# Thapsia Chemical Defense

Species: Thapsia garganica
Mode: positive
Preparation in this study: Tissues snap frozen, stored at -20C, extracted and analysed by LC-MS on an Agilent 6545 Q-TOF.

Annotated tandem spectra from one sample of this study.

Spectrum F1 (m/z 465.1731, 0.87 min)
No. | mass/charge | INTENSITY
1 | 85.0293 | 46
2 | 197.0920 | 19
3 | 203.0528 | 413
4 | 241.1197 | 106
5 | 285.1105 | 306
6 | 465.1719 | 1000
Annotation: Ion C21H30NaO10+, likely [M+Na]+ of C21H30O10; structure open.
Peak assignments: 85.0293: C4H5O2+ | 197.0920: C12H14NaO+ | 203.0528: C6H12NaO6+ | 241.1197: C14H18NaO2+ | 285.1105: C15H18NaO4+ | 465.1719: C21H30NaO10+ precursor

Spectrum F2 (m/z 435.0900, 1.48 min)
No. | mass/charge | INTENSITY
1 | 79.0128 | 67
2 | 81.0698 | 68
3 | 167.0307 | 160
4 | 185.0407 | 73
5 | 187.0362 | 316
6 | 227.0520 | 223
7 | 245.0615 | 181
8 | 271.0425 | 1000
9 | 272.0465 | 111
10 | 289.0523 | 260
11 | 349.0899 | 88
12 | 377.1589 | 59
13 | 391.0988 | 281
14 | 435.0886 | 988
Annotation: Ion C18H20NaO11+, likely [M+Na]+ of C18H20O11; structure open.
Peak assignments: 81.0698: C6H9+ | 167.0307: C6H8NaO4+ | 185.0407: C6H10NaO5+ | 187.0362: C9H8NaO3+ | 227.0520: C8H12NaO6+ | 245.0615: C8H14NaO7+ | 289.0523: C9H14NaO9+ | 391.0988: C17H20NaO9+ | 435.0886: C18H20NaO11+ precursor

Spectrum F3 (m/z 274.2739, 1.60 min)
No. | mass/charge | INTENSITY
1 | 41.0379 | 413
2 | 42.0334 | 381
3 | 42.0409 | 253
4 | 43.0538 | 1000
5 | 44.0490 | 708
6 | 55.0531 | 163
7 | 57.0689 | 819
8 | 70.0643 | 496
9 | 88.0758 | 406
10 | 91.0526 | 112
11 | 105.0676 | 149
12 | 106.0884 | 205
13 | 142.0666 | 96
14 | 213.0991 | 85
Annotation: Ion C16H36NO2+, likely [M+H]+ of C16H35NO2; structure open.
Chance of each structure: 25% Lauryldiethanolamine, CCCCCCCCCCCCN(CCO)CCO as [M+H]+ | 4% Palmitic acid, CCCCCCCCCCCCCCCC(=O)O as [M+NH4]+ | 71% something else
Peak assignments: 41.0379: C3H5+ | 42.0334: C2H4N+ | 43.0538: C3H7+ | 44.0490: C2H6N+ | 55.0531: C4H7+ | 57.0689: C4H9+ | 70.0643: C4H8N+ | 88.0758: C4H10NO+

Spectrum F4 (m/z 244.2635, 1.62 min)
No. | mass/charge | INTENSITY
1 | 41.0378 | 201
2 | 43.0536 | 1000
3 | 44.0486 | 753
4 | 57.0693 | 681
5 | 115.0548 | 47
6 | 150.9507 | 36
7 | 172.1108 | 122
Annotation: Ion C15H34NO+, likely [M+H]+ of C15H33NO; structure open.
Chance of each structure for C15H33NO [M+H]+: 45% 2-(tridecan-2-ylamino)ethanol, CCCCCCCCCCCC(C)NCCO | 5% 2-tridecoxyethanamine, CCCCCCCCCCCCCOCCN | 50% something else
Peak assignments: 41.0378: C3H5+ | 43.0536: C3H7+ | 44.0486: C2H6N+ | 57.0693: C4H9+

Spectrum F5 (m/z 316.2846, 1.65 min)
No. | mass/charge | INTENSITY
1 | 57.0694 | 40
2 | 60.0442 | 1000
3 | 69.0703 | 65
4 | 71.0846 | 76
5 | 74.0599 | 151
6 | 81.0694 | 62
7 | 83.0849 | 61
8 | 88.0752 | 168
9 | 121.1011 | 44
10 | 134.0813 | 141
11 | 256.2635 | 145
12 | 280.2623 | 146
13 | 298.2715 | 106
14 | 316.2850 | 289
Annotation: Ion C18H38NO3+, likely [M+H]+ of C18H37NO3; structure open.
Peak assignments: 57.0694: C4H9+ | 60.0442: C2H6NO+ | 69.0703: C5H9+ | 71.0846: C5H11+ | 74.0599: C3H8NO+ | 81.0694: C6H9+ | 83.0849: C6H11+ | 88.0752: C4H10NO+ | 121.1011: C9H13+ | 134.0813: C5H12NO3+ | 256.2635: C16H34NO+ | 280.2623: C18H34NO+ | 298.2715: C18H36NO2+ | 316.2850: C18H38NO3+ precursor

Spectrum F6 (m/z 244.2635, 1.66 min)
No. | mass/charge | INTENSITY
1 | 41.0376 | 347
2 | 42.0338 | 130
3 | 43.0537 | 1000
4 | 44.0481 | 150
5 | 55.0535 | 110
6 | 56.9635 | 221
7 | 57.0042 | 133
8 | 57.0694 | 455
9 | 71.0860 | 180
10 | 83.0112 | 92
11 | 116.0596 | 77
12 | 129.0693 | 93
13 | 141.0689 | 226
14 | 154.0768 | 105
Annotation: Ion C15H34NO+, likely [M+H]+ of C15H33NO; structure open.
Chance of each structure for C15H33NO [M+H]+: 45% 2-(tridecan-2-ylamino)ethanol, CCCCCCCCCCCC(C)NCCO | 5% 2-tridecoxyethanamine, CCCCCCCCCCCCCOCCN | 50% something else
Peak assignments: 41.0376: C3H5+ | 42.0338: C2H4N+ | 43.0537: C3H7+ | 55.0535: C4H7+ | 57.0694: C4H9+ | 71.0860: C5H11+

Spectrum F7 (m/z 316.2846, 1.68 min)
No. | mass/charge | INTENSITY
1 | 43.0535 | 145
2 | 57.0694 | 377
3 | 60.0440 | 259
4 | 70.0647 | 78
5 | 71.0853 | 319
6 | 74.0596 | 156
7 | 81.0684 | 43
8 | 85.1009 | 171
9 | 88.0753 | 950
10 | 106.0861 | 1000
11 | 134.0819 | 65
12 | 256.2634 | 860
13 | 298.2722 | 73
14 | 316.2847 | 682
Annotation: Composition C18H38NO3+; not identified further.
Chance of each structure for C18H37NO3 [M+H]+: 25% N,N-bis(2-hydroxyethyl)tetradecanamide, CCCCCCCCCCCCCC(=O)N(CCO)CCO | 75% something else
Peak assignments: 43.0535: C3H7+ | 57.0694: C4H9+ | 60.0440: C2H6NO+ | 70.0647: C4H8N+ | 71.0853: C5H11+ | 74.0596: C3H8NO+ | 85.1009: C6H13+ | 88.0753: C4H10NO+ | 106.0861: C4H12NO2+ | 134.0819: C5H12NO3+ | 256.2634: C16H34NO+ | 298.2722: C18H36NO2+ | 316.2847: C18H38NO3+ precursor

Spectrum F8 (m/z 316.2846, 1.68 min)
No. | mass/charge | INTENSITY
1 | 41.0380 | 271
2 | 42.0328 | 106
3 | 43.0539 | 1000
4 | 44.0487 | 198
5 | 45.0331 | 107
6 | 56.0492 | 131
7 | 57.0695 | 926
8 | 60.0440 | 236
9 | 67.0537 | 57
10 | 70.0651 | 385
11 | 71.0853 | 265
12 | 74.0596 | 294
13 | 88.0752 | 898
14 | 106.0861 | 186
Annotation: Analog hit: 2,2'-(Tetradecylimino)diethanol | CCCCCCCCCCCCCCN(CCO)CCO | [M+H]+ | delta +13.9793 | +O -H2. That gives C18H37NO3 ([M+H]+). Reads as CH2 oxidized to a carbonyl.
Peak assignments: 41.0380: C3H5+ | 42.0328: C2H4N+ | 43.0539: C3H7+ | 44.0487: C2H6N+ | 45.0331: C2H5O+ | 56.0492: C3H6N+ | 57.0695: C4H9+ | 60.0440: C2H6NO+ | 70.0651: C4H8N+ | 71.0853: C5H11+ | 88.0752: C4H10NO+ | 106.0861: C4H12NO2+

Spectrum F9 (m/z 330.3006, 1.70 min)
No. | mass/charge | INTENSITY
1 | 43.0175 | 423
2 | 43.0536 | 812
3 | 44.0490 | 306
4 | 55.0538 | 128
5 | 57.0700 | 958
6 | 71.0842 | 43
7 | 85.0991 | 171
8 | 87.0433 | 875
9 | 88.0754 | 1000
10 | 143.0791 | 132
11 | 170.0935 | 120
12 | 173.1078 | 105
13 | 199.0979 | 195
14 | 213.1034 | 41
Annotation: Ion C19H40NO3+, likely [M+H]+ of C19H39NO3; structure open.
Chance of each structure for C19H39NO3 [M+H]+: 11% CCCCCCCCCCCCCN(CCO)CCOC(C)=O (in silico) | 89% something else
Peak assignments: 43.0175: C2H3O+ | 43.0536: C3H7+ | 44.0490: C2H6N+ | 55.0538: C4H7+ | 57.0700: C4H9+ | 71.0842: C5H11+ | 87.0433: C4H7O2+ | 88.0754: C4H10NO+

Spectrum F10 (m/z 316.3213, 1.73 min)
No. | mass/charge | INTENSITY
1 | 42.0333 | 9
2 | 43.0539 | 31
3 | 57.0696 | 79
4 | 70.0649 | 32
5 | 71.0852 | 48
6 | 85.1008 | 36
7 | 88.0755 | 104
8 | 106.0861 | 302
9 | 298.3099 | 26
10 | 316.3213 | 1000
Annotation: Composition C19H42NO2+; not identified further.
Peak assignments: 43.0539: C3H7+ | 57.0696: C4H9+ | 71.0852: C5H11+ | 85.1008: C6H13+ | 298.3099: C19H40NO+ | 316.3213: C19H42NO2+ precursor

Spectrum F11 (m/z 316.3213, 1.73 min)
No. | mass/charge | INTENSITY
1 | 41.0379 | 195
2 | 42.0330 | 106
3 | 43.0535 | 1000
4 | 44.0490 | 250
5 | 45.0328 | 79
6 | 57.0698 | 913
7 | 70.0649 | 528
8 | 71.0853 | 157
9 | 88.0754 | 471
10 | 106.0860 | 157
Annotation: Ion C19H42NO2+, likely [M+H]+ of C19H41NO2; structure open. Class: Organonitrogen compounds.
Chance of each structure for C19H41NO2 [M+H]+: 44% 2-[2-hydroxyethyl(pentadecyl)amino]ethanol, CCCCCCCCCCCCCCCN(CCO)CCO | 4% 2-[2-hydroxyethyl(13-methyltetradecyl)amino]ethanol, CC(C)CCCCCCCCCCCCN(CCO)CCO | 52% something else
Peak assignments: 41.0379: C3H5+ | 42.0330: C2H4N+ | 43.0535: C3H7+ | 44.0490: C2H6N+ | 45.0328: C2H5O+ | 57.0698: C4H9+ | 70.0649: C4H8N+ | 71.0853: C5H11+ | 88.0754: C4H10NO+ | 106.0860: C4H12NO2+

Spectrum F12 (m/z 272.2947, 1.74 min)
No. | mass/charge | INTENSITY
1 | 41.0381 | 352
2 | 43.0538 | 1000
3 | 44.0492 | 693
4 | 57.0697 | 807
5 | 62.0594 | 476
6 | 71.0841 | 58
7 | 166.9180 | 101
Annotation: Ion C17H38NO+, likely [M+H]+ of C17H37NO; structure open.
Chance of each structure for C17H37NO [M+H]+: 10% CCCCCCCCCCCCCC(C)NCCO (in silico) | 90% something else
Peak assignments: 41.0381: C3H5+ | 43.0538: C3H7+ | 44.0492: C2H6N+ | 57.0697: C4H9+ | 62.0594: C2H8NO+

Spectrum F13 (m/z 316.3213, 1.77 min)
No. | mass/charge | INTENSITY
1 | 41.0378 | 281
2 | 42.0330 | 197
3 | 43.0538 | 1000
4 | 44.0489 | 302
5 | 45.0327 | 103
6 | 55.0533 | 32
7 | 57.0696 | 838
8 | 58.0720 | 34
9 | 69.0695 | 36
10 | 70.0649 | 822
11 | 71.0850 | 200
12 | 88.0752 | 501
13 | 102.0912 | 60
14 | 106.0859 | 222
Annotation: Ion C19H42NO2+, likely [M+H]+ of C19H41NO2; structure open. Class: Organonitrogen compounds.
Chance of each structure for C19H41NO2 [M+H]+: 44% 2-[2-hydroxyethyl(pentadecyl)amino]ethanol, CCCCCCCCCCCCCCCN(CCO)CCO | 4% 2-[2-hydroxyethyl(13-methyltetradecyl)amino]ethanol, CC(C)CCCCCCCCCCCCN(CCO)CCO | 52% something else
Peak assignments: 41.0378: C3H5+ | 42.0330: C2H4N+ | 43.0538: C3H7+ | 44.0489: C2H6N+ | 45.0327: C2H5O+ | 57.0696: C4H9+ | 70.0649: C4H8N+ | 71.0850: C5H11+ | 88.0752: C4H10NO+ | 102.0912: C5H12NO+ | 106.0859: C4H12NO2+

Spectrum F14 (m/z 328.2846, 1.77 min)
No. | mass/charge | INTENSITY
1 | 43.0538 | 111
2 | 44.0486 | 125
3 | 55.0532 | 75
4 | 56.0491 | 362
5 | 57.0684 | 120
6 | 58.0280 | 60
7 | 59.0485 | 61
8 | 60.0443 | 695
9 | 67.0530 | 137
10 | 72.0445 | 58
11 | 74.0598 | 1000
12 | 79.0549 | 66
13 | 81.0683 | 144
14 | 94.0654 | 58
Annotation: Ion C19H38NO3+, likely [M+H]+ of C19H37NO3; structure open.
Peak assignments: 43.0538: C3H7+ | 44.0486: C2H6N+ | 55.0532: C4H7+ | 56.0491: C3H6N+ | 58.0280: C2H4NO+ | 59.0485: C3H7O+ | 60.0443: C2H6NO+ | 67.0530: C5H7+ | 72.0445: C3H6NO+ | 74.0598: C3H8NO+ | 79.0549: C6H7+ | 94.0654: C6H8N+

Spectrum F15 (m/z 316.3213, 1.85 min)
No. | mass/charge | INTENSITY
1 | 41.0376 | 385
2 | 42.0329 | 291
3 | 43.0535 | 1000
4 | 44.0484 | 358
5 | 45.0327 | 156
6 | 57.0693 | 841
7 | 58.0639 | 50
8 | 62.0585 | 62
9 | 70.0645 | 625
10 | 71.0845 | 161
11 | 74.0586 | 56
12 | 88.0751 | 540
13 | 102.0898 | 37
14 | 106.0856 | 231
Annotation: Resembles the [M+H]+ spectrum of 2,2'-(Tetradecylimino)diethanol (CCCCCCCCCCCCCCN(CCO)CCO, m/z 302.3054); the precursor differs by +CH2. Ion C19H42NO2+, neutral C19H41NO2. Most simply one more CH2 (methylated form or homolog), position undetermined.
Peak assignments: 41.0376: C3H5+ | 42.0329: C2H4N+ | 43.0535: C3H7+ | 44.0484: C2H6N+ | 45.0327: C2H5O+ | 57.0693: C4H9+ | 58.0639: C3H8N+ | 70.0645: C4H8N+ | 71.0845: C5H11+ | 88.0751: C4H10NO+ | 102.0898: C5H12NO+ | 106.0856: C4H12NO2+

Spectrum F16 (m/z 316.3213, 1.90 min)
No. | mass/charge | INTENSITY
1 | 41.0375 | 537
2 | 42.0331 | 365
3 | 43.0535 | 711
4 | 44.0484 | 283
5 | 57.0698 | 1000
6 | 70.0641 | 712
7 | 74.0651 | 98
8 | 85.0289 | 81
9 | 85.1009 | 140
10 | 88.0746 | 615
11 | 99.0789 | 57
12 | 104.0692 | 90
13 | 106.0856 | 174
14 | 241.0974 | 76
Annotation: Ion C19H42NO2+, likely [M+H]+ of C19H41NO2; structure open. Class: Organonitrogen compounds.
Chance of each structure for C19H41NO2 [M+H]+: 44% 2-[2-hydroxyethyl(pentadecyl)amino]ethanol, CCCCCCCCCCCCCCCN(CCO)CCO | 4% 2-[2-hydroxyethyl(13-methyltetradecyl)amino]ethanol, CC(C)CCCCCCCCCCCCN(CCO)CCO | 52% something else
Peak assignments: 41.0375: C3H5+ | 42.0331: C2H4N+ | 43.0535: C3H7+ | 44.0484: C2H6N+ | 57.0698: C4H9+ | 70.0641: C4H8N+ | 85.1009: C6H13+ | 88.0746: C4H10NO+ | 104.0692: C4H10NO2+ | 106.0856: C4H12NO2+

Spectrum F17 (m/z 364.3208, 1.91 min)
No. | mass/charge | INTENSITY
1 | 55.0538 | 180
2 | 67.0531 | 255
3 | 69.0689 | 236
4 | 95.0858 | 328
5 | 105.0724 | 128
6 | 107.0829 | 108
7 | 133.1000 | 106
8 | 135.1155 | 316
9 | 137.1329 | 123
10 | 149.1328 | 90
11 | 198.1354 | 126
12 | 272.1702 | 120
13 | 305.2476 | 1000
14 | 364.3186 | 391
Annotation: Composition C23H42NO2+; not identified further.
Peak assignments: 55.0538: C4H7+ | 67.0531: C5H7+ | 69.0689: C5H9+ | 95.0858: C7H11+ | 133.1000: C10H13+ | 135.1155: C10H15+ | 137.1329: C10H17+ | 149.1328: C11H17+ | 305.2476: C20H33O2+ | 364.3186: C23H42NO2+ precursor

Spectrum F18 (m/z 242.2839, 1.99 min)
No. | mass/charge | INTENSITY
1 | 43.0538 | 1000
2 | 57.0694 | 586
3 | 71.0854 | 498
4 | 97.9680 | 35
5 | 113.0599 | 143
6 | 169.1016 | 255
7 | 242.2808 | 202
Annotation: Composition C16H36N+; not identified further. Class: Organonitrogen compounds.
Peak assignments: 43.0538: C3H7+ | 57.0694: C4H9+ | 71.0854: C5H11+ | 242.2808: C16H36N+ precursor

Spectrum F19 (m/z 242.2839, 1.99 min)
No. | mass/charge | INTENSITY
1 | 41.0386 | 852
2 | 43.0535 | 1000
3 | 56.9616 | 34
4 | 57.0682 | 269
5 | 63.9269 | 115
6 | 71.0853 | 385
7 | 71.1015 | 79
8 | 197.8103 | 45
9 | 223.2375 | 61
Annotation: Composition C16H36N+; not identified further.
Peak assignments: 41.0386: C3H5+ | 43.0535: C3H7+ | 71.0853: C5H11+

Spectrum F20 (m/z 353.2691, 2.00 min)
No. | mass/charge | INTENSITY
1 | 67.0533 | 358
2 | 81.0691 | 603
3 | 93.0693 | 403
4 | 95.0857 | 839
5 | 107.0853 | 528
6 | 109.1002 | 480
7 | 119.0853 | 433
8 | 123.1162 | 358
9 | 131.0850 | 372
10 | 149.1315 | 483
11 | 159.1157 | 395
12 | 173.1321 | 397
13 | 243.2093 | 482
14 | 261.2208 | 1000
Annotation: Ion C21H37O4+, likely [M+H]+ of C21H36O4; structure open.
Peak assignments: 67.0533: C5H7+ | 81.0691: C6H9+ | 93.0693: C7H9+ | 95.0857: C7H11+ | 107.0853: C8H11+ | 109.1002: C8H13+ | 119.0853: C9H11+ | 123.1162: C9H15+ | 131.0850: C10H11+ | 149.1315: C11H17+ | 159.1157: C12H15+ | 173.1321: C13H17+ | 243.2093: C18H27+ | 261.2208: C18H29O+

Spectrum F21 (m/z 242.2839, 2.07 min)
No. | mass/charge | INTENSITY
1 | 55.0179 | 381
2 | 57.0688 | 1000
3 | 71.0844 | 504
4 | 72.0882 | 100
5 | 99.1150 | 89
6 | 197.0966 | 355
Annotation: Composition C16H36N+; not identified further. Class: Organonitrogen compounds.
Peak assignments: 57.0688: C4H9+ | 71.0844: C5H11+

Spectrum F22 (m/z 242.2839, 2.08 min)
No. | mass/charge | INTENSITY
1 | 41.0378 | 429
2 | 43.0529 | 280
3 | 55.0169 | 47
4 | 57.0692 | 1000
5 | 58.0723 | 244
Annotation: Composition C16H36N+; not identified further. Class: Organonitrogen compounds.
Peak assignments: 41.0378: C3H5+ | 43.0529: C3H7+ | 57.0692: C4H9+

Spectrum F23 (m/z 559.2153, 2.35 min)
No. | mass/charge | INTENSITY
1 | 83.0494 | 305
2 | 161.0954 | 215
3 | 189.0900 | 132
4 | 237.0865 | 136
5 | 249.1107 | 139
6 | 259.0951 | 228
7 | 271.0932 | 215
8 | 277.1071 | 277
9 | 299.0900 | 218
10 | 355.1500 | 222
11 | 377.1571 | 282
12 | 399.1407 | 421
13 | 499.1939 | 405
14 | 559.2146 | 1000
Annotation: Ion C27H36NaO11+, likely [M+Na]+ of C27H36O11; structure open. Class: Carboxylic acids and derivatives.
Peak assignments: 83.0494: C5H7O+ | 161.0954: C11H13O+ | 189.0900: C12H13O2+ | 237.0865: C14H14NaO2+ | 271.0932: C14H16NaO4+ | 277.1071: C15H17O5+ | 355.1500: C19H24NaO5+ | 559.2146: C27H36NaO11+ precursor

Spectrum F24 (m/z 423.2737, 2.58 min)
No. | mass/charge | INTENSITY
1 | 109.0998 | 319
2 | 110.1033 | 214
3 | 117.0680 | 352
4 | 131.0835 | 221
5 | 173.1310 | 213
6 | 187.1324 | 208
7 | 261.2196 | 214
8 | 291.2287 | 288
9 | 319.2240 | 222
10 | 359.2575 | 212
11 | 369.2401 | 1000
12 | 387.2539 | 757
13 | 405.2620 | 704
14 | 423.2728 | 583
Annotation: Composition C24H39O6+; not identified further.
Peak assignments: 109.0998: C8H13+ | 173.1310: C13H17+ | 187.1324: C10H19O3+ | 261.2196: C18H29O+ | 319.2240: C20H31O3+ | 359.2575: C23H35O3+ | 369.2401: C24H33O3+ | 387.2539: C24H35O4+ | 405.2620: C24H37O5+ | 423.2728: C24H39O6+ precursor

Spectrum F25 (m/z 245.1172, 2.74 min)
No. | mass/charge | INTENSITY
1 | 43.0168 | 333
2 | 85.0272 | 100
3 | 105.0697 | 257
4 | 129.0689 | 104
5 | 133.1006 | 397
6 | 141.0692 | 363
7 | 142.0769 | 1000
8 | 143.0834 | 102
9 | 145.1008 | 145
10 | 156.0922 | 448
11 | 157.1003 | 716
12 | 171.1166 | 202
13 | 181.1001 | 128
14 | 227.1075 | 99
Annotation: Composition C15H17O3+; not identified further.
Peak assignments: 43.0168: C2H3O+ | 85.0272: C4H5O2+ | 105.0697: C8H9+ | 129.0689: C10H9+ | 133.1006: C10H13+ | 141.0692: C11H9+ | 142.0769: C11H10+• | 145.1008: C11H13+ | 156.0922: C12H12+• | 157.1003: C12H13+ | 171.1166: C13H15+ | 181.1001: C14H13+ | 227.1075: C15H15O2+

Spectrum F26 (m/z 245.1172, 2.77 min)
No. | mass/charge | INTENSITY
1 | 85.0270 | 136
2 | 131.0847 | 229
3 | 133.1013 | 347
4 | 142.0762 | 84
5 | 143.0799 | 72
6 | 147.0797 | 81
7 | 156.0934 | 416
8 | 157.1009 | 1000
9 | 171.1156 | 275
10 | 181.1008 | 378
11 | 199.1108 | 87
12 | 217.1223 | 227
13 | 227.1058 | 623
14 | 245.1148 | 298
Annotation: Composition C15H17O3+; not identified further.
Peak assignments: 85.0270: C4H5O2+ | 131.0847: C10H11+ | 133.1013: C10H13+ | 147.0797: C10H11O+ | 156.0934: C12H12+• | 157.1009: C12H13+ | 171.1156: C13H15+ | 181.1008: C14H13+ | 199.1108: C14H15O+ | 217.1223: C14H17O2+ | 227.1058: C15H15O2+ | 245.1148: C15H17O3+ precursor

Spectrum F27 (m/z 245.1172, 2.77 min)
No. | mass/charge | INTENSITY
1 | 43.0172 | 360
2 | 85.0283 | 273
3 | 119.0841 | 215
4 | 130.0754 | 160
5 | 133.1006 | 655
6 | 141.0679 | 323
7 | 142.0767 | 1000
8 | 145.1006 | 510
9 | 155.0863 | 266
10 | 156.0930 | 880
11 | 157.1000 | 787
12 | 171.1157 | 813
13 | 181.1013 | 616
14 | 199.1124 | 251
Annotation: Composition C15H17O3+; not identified further.
Peak assignments: 43.0172: C2H3O+ | 85.0283: C4H5O2+ | 119.0841: C9H11+ | 133.1006: C10H13+ | 142.0767: C11H10+• | 145.1006: C11H13+ | 155.0863: C12H11+ | 156.0930: C12H12+• | 157.1000: C12H13+ | 171.1157: C13H15+ | 181.1013: C14H13+ | 199.1124: C14H15O+

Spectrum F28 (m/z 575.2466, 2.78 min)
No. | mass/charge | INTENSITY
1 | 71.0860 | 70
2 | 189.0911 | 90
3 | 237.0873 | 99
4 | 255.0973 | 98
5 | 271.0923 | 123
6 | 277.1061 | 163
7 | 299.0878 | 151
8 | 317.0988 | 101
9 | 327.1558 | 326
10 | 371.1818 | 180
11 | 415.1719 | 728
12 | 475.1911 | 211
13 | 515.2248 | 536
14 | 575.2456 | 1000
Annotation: Ion C28H40NaO11+, likely [M+Na]+ of C28H40O11; structure open. Class: Carboxylic acids and derivatives.
Chance of each structure for C28H40O11 [M+Na]+: 38% CC=C(C)C(=O)OC1C(C)=C2C(C1OC(=O)CCCCC)C(C)(OC(C)=O)CC(O)C1(O)C2OC(=O)C1(C)O | 62% something else
Peak assignments: 71.0860: C5H11+ | 189.0911: C12H13O2+ | 237.0873: C14H14NaO2+ | 255.0973: C14H16NaO3+ | 271.0923: C14H16NaO4+ | 277.1061: C15H17O5+ | 299.0878: C15H16NaO5+ | 475.1911: C23H32NaO9+ | 515.2248: C26H36NaO9+ | 575.2456: C28H40NaO11+ precursor

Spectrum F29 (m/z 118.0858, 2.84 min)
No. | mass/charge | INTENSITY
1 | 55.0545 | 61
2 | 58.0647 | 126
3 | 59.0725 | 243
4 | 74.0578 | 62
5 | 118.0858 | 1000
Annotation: Composition C5H12NO2+; not identified further.
Peak assignments: 55.0545: C4H7+ | 58.0647: C3H8N+ | 118.0858: C5H12NO2+ precursor

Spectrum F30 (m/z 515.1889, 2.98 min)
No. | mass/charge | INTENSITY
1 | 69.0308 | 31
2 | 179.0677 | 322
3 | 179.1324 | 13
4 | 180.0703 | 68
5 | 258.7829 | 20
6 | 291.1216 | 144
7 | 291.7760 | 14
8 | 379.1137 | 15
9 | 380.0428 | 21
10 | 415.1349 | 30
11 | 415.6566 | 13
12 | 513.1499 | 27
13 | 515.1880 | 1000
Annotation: Ion C25H32NaO10+, likely [M+Na]+ of C25H32O10; structure open.
Peak assignments: 69.0308: C2H6NaO+ | 179.0677: C8H12NaO3+ | 515.1880: C25H32NaO10+ precursor

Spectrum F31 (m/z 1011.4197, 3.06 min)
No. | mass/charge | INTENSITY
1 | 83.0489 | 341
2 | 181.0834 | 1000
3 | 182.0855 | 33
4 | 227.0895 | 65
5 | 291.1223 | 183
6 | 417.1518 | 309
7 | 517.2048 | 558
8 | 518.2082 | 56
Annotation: Composition C50H68NaO20+; not identified further. Class: Benzodioxoles.
Peak assignments: 83.0489: C5H7O+ | 181.0834: C8H14NaO3+ | 291.1223: C16H19O5+

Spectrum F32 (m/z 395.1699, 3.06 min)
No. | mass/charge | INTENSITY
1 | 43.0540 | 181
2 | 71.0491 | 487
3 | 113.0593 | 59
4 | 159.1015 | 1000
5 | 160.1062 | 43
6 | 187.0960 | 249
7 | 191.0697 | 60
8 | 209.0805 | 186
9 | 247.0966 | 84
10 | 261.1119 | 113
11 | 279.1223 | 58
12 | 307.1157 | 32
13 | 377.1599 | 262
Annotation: Ion C20H27O8+, likely [M+H]+ of C20H26O8; structure open.
Peak assignments: 43.0540: C3H7+ | 71.0491: C4H7O+ | 113.0593: C6H9O2+ | 159.1015: C8H15O3+ | 187.0960: C9H15O4+ | 191.0697: C11H11O3+ | 209.0805: C11H13O4+ | 247.0966: C14H15O4+ | 261.1119: C15H17O4+ | 279.1223: C15H19O5+ | 377.1599: C20H25O7+

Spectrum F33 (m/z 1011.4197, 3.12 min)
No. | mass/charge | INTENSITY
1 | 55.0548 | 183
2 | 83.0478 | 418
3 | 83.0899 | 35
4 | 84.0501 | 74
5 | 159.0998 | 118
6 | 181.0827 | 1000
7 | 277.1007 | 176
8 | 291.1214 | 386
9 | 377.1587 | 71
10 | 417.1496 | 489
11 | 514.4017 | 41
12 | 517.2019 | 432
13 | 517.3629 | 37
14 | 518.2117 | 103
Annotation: Composition C50H68NaO20+; not identified further. Class: Benzodioxoles.
Chance of each structure for C25H34O10 [2M+Na]+: 30% CC=C(C)C(=O)OC(c1cc(OC)c2c(c1)OCO2)C(C)OC(=O)C(C)(O)C(C)OC(=O)CCC | 7% CC=C(C)C(=O)OC(c1cc(OC)c2c(c1)OCO2)C(C)OC(=O)C(O)C(C)OC(=O)CC(C)C | 63% something else
Peak assignments: 55.0548: C4H7+ | 83.0478: C5H7O+ | 181.0827: C8H14NaO3+ | 277.1007: C22H13+
